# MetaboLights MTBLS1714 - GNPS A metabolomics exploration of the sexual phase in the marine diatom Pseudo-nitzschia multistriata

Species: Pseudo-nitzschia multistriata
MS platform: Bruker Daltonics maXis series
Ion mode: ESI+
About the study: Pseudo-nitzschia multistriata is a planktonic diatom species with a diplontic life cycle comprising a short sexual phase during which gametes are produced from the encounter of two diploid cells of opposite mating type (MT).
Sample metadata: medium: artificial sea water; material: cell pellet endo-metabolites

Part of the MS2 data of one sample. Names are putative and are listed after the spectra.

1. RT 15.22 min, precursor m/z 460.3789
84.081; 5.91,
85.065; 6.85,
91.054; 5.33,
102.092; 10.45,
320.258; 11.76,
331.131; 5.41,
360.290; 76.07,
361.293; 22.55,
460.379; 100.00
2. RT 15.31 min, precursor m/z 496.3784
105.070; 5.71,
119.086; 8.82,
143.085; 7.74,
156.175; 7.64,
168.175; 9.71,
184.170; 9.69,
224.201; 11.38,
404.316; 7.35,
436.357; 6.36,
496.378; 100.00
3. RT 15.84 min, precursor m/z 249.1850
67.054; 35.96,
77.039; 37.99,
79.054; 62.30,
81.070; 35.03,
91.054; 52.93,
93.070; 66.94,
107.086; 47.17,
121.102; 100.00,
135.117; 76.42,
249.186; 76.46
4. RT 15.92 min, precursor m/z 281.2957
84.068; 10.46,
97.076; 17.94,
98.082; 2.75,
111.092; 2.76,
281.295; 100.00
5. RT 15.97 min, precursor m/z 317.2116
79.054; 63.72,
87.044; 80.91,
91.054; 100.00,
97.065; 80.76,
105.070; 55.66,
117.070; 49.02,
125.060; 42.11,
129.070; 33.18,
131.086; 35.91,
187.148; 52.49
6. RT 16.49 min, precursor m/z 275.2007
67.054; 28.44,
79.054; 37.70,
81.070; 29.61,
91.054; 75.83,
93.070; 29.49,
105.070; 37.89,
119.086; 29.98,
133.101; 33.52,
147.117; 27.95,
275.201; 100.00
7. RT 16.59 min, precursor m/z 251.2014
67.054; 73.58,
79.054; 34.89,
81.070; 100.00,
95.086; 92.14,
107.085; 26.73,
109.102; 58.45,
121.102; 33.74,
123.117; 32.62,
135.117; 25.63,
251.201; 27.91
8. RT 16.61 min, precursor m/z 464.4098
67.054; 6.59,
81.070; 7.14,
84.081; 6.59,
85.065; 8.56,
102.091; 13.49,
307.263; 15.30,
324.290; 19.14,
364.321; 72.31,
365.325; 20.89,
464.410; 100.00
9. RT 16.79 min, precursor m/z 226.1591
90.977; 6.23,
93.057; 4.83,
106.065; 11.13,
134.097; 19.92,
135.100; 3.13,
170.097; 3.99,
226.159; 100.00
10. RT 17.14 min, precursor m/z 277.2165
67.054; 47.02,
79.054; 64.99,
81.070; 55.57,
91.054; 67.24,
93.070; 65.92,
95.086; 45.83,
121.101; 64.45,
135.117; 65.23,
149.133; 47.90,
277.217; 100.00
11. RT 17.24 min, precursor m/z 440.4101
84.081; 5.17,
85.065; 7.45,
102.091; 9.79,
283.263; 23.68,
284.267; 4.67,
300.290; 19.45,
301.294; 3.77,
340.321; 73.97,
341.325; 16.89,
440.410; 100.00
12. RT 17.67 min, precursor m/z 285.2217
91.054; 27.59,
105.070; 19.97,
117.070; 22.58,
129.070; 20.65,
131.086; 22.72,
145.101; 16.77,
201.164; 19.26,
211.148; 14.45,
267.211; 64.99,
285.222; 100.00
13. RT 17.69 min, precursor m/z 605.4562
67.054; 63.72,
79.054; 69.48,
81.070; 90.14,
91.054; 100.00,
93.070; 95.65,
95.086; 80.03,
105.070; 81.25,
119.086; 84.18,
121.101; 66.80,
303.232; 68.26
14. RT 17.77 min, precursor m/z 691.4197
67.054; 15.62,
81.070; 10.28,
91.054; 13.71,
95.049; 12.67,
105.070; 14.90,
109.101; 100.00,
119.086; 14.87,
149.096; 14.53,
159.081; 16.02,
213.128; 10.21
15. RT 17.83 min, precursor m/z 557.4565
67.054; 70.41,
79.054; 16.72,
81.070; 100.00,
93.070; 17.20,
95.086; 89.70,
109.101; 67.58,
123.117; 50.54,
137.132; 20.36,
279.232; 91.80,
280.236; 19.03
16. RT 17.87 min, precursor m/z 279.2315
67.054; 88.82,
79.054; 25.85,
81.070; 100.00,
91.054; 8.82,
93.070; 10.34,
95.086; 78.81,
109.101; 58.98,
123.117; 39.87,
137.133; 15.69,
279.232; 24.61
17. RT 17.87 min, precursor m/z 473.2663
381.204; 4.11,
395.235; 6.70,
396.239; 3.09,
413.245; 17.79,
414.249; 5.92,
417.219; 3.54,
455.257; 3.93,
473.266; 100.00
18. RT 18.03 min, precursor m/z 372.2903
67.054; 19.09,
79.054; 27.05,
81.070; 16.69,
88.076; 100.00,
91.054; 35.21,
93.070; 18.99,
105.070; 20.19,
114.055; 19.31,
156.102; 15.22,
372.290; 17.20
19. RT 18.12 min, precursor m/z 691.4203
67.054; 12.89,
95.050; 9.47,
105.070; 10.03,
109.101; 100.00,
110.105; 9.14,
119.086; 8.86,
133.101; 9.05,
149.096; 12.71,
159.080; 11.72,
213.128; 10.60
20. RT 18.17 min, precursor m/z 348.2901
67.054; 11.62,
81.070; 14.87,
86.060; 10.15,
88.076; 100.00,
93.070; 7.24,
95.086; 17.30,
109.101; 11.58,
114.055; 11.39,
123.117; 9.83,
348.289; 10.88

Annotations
1 (460.3789): The ion is C29H50NO3+. (p = 0.91).
Peak assignments: 460.379: precursor | 360.290: C23H38NO2+ | 320.258: C20H34NO2+ | 102.092: C5H12NO+ | 91.054: C7H7+ | 85.065: C5H9O+ | 84.081: C5H10N+
2 (496.3784): Ion formula probably C32H50NO3+. (p = 0.55).
Peak assignments: 496.378: precursor | 436.357: C30H46NO+ | 404.316: C25H42NO3+ | 224.201: C14H26NO+ | 184.170: C11H22NO+ | 168.175: C11H22N+ | 156.175: C10H22N+ | 143.085: C11H11+ | 119.086: C9H11+ | 105.070: C8H9+
3 (249.1850): The ion is C16H25O2+. (p = 1.00).
Peak assignments: 249.186: precursor | 135.117: C10H15+ | 121.102: C9H13+ | 107.086: C8H11+ | 93.070: C7H9+ | 91.054: C7H7+ | 81.070: C6H9+ | 79.054: C6H7+ | 77.039: C6H5+ | 67.054: C5H7+
4 (281.2957): Ion C18H37N2+, likely [M+H]+ of C18H36N2; structure open. (p = 0.99).
Structure candidates for C18H36N2 [M+H]+, most likely first: 2-pentadecyl-4,5-dihydro-1H-imidazole, CCCCCCCCCCCCCCCC1=NCCN1 48% | other 52%
Peak assignments: 281.295: precursor | 111.092: C6H11N2+ | 97.076: C5H9N2+
5 (317.2116): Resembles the [M+H]+ spectrum of Nandrolone (CC12CCC3C4CCC(=O)C=C4CCC3C1CCC2O, m/z 275.2006); the precursor differs by +C2H2O. 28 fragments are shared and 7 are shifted. Ion C20H29O3+, neutral C20H28O3. The scaffold is a hypothesis.
Peak assignments: 187.148: C14H19+ | 131.086: C10H11+ | 129.070: C10H9+ | 125.060: C7H9O2+ | 117.070: C9H9+ | 105.070: C8H9+ | 97.065: C6H9O+ | 91.054: C7H7+ | 79.054: C6H7+
6 (275.2007): The ion is C18H27O2+. (p = 1.00).
Peak assignments: 275.201: precursor | 147.117: C11H15+ | 133.101: C10H13+ | 119.086: C9H11+ | 105.070: C8H9+ | 93.070: C7H9+ | 91.054: C7H7+ | 81.070: C6H9+ | 79.054: C6H7+ | 67.054: C5H7+
7 (251.2014): The ion is C16H27O2+. Likely class: Fatty Acyls.
Peak assignments: 251.201: precursor | 135.117: C10H15+ | 123.117: C9H15+ | 121.102: C9H13+ | 109.102: C8H13+ | 107.085: C8H11+ | 95.086: C7H11+ | 81.070: C6H9+ | 79.054: C6H7+ | 67.054: C5H7+
8 (464.4098): Ion C29H54NO3+, likely [M+H]+ of C29H53NO3; structure open. (p = 0.81).
Structure candidates for C29H53NO3 [M+H]+, most likely first: CCCCCC=CCC=CCCCCCCCC(=O)OCCN1C(C)(C)CC(O)CC1(C)C (in silico) 20% | other 80%
Peak assignments: 464.410: precursor | 364.321: C23H42NO2+ | 324.290: C20H38NO2+ | 307.263: C20H35O2+ | 102.091: C5H12NO+ | 85.065: C5H9O+ | 84.081: C5H10N+ | 81.070: C6H9+ | 67.054: C5H7+
9 (226.1591): The ion is C16H20N+. (p = 0.92).
Peak assignments: 226.159: precursor | 170.097: C12H12N+ | 134.097: C9H12N+ | 106.065: C7H8N+ | 93.057: C6H7N+•
10 (277.2165): The ion is C18H29O2+.
Peak assignments: 277.217: precursor | 149.133: C11H17+ | 135.117: C10H15+ | 121.101: C9H13+ | 95.086: C7H11+ | 93.070: C7H9+ | 91.054: C7H7+ | 81.070: C6H9+ | 79.054: C6H7+ | 67.054: C5H7+
11 (440.4101): Ion C27H54NO3+, likely [M+H]+ of C27H53NO3; structure open.
Structure candidates for C27H53NO3 [M+H]+, most likely first: CCCCCCCCCCCCCCCC(=O)OCCN1C(C)(C)CC(O)CC1(C)C (in silico) 20% | other 80%
Peak assignments: 440.410: precursor | 340.321: C21H42NO2+ | 300.290: C18H38NO2+ | 283.263: C18H35O2+ | 102.091: C5H12NO+ | 85.065: C5H9O+ | 84.081: C5H10N+
12 (285.2217): The ion is C20H29O+.
Peak assignments: 285.222: precursor | 267.211: C20H27+ | 211.148: C16H19+ | 201.164: C15H21+ | 145.101: C11H13+ | 131.086: C10H11+ | 129.070: C10H9+ | 117.070: C9H9+ | 105.070: C8H9+ | 91.054: C7H7+
13 (605.4562): The ion is C40H61O4+. (p = 0.94).
Peak assignments: 303.232: C20H31O2+ | 121.101: C9H13+ | 119.086: C9H11+ | 105.070: C8H9+ | 95.086: C7H11+ | 93.070: C7H9+ | 91.054: C7H7+ | 81.070: C6H9+ | 79.054: C6H7+ | 67.054: C5H7+
14 (691.4197): Ion C42H59O8+, likely [M+H]+ of C42H58O8; structure open. (p = 0.93).
Peak assignments: 213.128: C15H17O+ | 159.081: C11H11O+ | 149.096: C10H13O+ | 119.086: C9H11+ | 109.101: C8H13+ | 105.070: C8H9+ | 95.049: C6H7O+ | 91.054: C7H7+ | 81.070: C6H9+ | 67.054: C5H7+
15 (557.4565): The ion is C36H61O4+.
Peak assignments: 279.232: C18H31O2+ | 137.132: C10H17+ | 123.117: C9H15+ | 109.101: C8H13+ | 95.086: C7H11+ | 93.070: C7H9+ | 81.070: C6H9+ | 79.054: C6H7+ | 67.054: C5H7+
16 (279.2315): The ion is C18H31O2+. Likely class: Fatty Acyls. (p = 1.00).
Peak assignments: 279.232: precursor | 137.133: C10H17+ | 123.117: C9H15+ | 109.101: C8H13+ | 95.086: C7H11+ | 93.070: C7H9+ | 91.054: C7H7+ | 81.070: C6H9+ | 79.054: C6H7+ | 67.054: C5H7+
17 (473.2663): Ion C29H38NaO4+, likely [M+Na]+ of C29H38O4; structure open.
Peak assignments: 473.266: precursor | 455.257: C29H36NaO3+ | 413.245: C27H34NaO2+ | 395.235: C27H32NaO+ | 381.204: C22H30NaO4+
18 (372.2903): The ion is C24H38NO2+.
Peak assignments: 372.290: precursor | 156.102: C8H14NO2+ | 114.055: C5H8NO2+ | 105.070: C8H9+ | 93.070: C7H9+ | 91.054: C7H7+ | 88.076: C4H10NO+ | 81.070: C6H9+ | 79.054: C6H7+ | 67.054: C5H7+
19 (691.4203): The ion is C42H59O8+.
Peak assignments: 213.128: C15H17O+ | 159.080: C11H11O+ | 149.096: C10H13O+ | 133.101: C10H13+ | 119.086: C9H11+ | 109.101: C8H13+ | 105.070: C8H9+ | 95.050: C6H7O+ | 67.054: C5H7+
20 (348.2901): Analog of NAE 18:3; mass difference +26.0157, +C2H2. 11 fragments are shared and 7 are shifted. Ion C22H38NO2+, neutral C22H37NO2. Most simply C2H2 more (two carbons and a double bond), position undetermined. The scaffold is a hypothesis.
Peak assignments: 348.289: precursor | 123.117: C9H15+ | 109.101: C8H13+ | 95.086: C7H11+ | 93.070: C7H9+ | 88.076: C4H10NO+ | 86.060: C4H8NO+ | 81.070: C6H9+ | 67.054: C5H7+
